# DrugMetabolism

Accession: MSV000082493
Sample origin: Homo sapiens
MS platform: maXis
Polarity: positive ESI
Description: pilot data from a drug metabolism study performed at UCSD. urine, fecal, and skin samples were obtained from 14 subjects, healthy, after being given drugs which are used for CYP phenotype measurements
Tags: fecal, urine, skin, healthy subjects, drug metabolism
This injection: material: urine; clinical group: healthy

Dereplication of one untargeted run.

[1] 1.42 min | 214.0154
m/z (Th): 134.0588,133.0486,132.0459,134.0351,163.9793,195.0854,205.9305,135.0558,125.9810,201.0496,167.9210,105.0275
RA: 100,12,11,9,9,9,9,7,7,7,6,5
annotation: C8H8NO+,-,-,-,-,-,-,-,C4NO4+,-,-,-
Assignment: Ion C8H8NO4S+, likely [M+H]+ of C8H7NO4S; structure open. (p = 0.94).
Ranked candidates for C8H7NO4S [M+H]+: 30% Indoxyl sulfate, O=S(=O)(O)Oc1c[nH]c2ccccc12 | 7% O=S(=O)(O)Oc1ccc2[nH]ccc2c1 (in silico) | 5% 1H-indol-6-yl hydrogen sulfate, O=S(=O)(O)Oc1ccc2cc[nH]c2c1 | 4% 1H-indol-7-yl hydrogen sulfate, O=S(=O)(O)Oc1cccc2cc[nH]c12 | 54% not listed

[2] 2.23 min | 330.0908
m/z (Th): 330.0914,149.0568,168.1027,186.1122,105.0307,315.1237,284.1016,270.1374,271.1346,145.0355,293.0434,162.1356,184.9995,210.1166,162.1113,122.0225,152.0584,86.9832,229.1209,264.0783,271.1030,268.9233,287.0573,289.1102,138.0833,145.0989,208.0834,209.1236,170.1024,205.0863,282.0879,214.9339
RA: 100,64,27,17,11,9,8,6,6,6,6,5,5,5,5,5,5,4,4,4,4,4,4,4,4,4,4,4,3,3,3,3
annotation: C16H16N3O3S+ (precursor),-,-,-,-,-,C15H14N3O3+,-,-,-,-,-,C6H5N2O3S+,-,-,C6H4NO2+,-,-,-,-,-,-,-,-,-,C11H13+,-,-,-,C12H13O3+,-,-
Assignment: Composition C16H16N3O3S+; not identified further. Another ion of the same compound would help confirm this. (p = 0.96)

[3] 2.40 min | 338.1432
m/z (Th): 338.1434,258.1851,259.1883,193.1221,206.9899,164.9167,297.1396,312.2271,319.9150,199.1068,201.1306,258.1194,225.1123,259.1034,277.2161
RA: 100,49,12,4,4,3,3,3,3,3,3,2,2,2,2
annotation: C17H24NO4S+ (precursor),C17H24NO+,-,C12H17O2+,-,-,-,-,-,-,C11H21OS+,-,-,-,-
Assignment: Ion C17H24NO4S+, likely [M+H]+ of C17H23NO4S; structure open. (p = 0.95).
Ranked candidates for C17H23NO4S [M+H]+: 15% CN1CCC23CCCCC2C1Cc1ccc(OS(=O)(=O)O)cc13 (in silico) | 85% not listed
